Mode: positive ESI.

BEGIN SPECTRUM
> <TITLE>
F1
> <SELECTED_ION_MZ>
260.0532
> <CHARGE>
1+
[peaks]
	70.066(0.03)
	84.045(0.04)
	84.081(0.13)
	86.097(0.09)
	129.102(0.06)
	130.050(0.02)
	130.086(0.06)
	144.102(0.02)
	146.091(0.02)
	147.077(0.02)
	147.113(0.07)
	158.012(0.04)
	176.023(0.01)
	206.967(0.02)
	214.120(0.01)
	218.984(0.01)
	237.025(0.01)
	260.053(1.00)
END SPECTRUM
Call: Ion C8H15KNO6+, likely [M+K]+ of C8H15NO6; structure open. This ion alone may not settle the call. Confidence 0.93. RT = 0.3 min.
Peak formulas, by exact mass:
- 260.053 C8H15KNO6+ (precursor)
- 130.086 C6H12NO2+
- 130.050 C5H8NO3+
- 86.097 C5H12N+
- 84.081 C5H10N+
- 84.045 C4H6NO+
- 70.066 C4H8N+

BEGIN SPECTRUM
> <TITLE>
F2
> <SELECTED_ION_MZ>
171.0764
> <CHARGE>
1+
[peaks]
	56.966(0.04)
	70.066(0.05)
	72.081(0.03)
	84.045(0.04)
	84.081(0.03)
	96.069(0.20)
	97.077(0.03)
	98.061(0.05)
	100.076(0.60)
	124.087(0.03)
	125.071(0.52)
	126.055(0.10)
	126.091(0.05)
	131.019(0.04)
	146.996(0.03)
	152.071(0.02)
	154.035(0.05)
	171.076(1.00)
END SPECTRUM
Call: Ion C7H11N2O3+, likely [M+H]+ of C7H10N2O3; structure open. Confidence 0.92. RT = 0.3 min.
Candidates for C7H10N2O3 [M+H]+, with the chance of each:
- 0.41 1-methyl-5-imidazolelactic acid, Cn1cncc1CC(O)C(=O)O
- 0.59 not listed
Peak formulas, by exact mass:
- 171.076 C7H11N2O3+ (precursor)
- 126.055 C6H8NO2+
- 125.071 C6H9N2O+
- 100.076 C5H10NO+
- 98.061 C5H8NO+
- 97.077 C5H9N2+
- 84.081 C5H10N+
- 84.045 C4H6NO+
- 72.081 C4H10N+
- 70.066 C4H8N+

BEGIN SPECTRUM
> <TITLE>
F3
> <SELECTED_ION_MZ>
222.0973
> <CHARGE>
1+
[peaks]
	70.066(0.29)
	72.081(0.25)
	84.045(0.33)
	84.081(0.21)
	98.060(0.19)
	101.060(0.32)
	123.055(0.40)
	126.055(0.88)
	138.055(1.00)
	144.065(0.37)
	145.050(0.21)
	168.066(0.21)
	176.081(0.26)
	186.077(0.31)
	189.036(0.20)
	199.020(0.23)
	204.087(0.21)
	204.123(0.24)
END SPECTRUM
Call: Ion C8H16NO6+, likely [M+H]+ of C8H15NO6; structure open. Confidence 1.00. RT = 0.3 min.
Candidates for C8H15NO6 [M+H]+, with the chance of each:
- 0.30 N-Acetyl-D-Mannosamine, CC(=O)NC(C=O)C(O)C(O)C(O)CO
- 0.15 N-acetylglucosamine, CC(=O)NC1C(O)OC(CO)C(O)C1O
- 0.03 CC(=O)NC1C(O)C(O)OC(CO)C1O
- 0.52 not listed
Peak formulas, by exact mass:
- 204.087 C8H14NO5+
- 186.077 C8H12NO4+
- 168.066 C8H10NO3+
- 145.050 C6H9O4+
- 144.065 C6H10NO3+
- 138.055 C7H8NO2+
- 126.055 C6H8NO2+
- 101.060 C5H9O2+
- 98.060 C5H8NO+
- 84.081 C5H10N+
- 84.045 C4H6NO+
- 72.081 C4H10N+
- 70.066 C4H8N+

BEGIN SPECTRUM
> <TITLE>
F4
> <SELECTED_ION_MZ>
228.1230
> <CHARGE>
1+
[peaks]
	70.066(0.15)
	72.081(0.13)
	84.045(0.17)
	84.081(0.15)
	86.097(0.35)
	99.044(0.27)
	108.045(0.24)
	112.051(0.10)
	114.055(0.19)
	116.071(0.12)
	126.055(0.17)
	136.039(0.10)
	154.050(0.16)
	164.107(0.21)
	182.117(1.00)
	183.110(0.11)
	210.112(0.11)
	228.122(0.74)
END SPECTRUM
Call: Ion formula C11H18NO4+; adduct and structure open. Class: Carboxylic acids and derivatives. Confidence 1.00. RT = 0.4 min.
Peak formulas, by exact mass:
- 228.122 C11H18NO4+ (precursor)
- 210.112 C11H16NO3+
- 182.117 C10H16NO2+
- 164.107 C10H14NO+
- 154.050 C7H8NO3+
- 126.055 C6H8NO2+
- 116.071 C5H10NO2+
- 114.055 C5H8NO2+
- 108.045 C6H6NO+
- 99.044 C5H7O2+
- 86.097 C5H12N+
- 84.081 C5H10N+
- 84.045 C4H6NO+
- 72.081 C4H10N+
- 70.066 C4H8N+

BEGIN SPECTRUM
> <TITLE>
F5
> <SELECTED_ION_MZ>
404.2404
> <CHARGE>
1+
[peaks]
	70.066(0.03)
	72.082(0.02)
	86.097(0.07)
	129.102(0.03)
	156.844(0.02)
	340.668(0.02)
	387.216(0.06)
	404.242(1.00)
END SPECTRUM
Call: Ion C21H35NNaO5+, likely [M+Na]+ of C21H35NO5; structure open. This ion alone may not settle the call. Confidence 0.92. RT = 2.7 min.
Peak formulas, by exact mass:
- 404.242 C21H35NNaO5+ (precursor)
- 387.216 C21H32NaO5+
- 86.097 C5H12N+
- 72.082 C4H10N+
- 70.066 C4H8N+

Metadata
Source: Rattus norvegicus
Instrument: Q Exactive
Study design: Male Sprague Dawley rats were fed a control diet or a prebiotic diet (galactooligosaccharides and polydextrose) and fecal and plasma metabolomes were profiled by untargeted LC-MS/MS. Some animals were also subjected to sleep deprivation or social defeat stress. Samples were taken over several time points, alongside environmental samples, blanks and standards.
Run details: strain: Sprague Dawley; time: time point 2; treatment: control diet; material: feces; method: C18 reverse phase, positive mode, Q Exactive; latitude and longitude as deposited: 42.06 N, 87.67 W; extract: methanol-water methanol-water (1:1)
Study: ONR Primary - Stool and Plasma
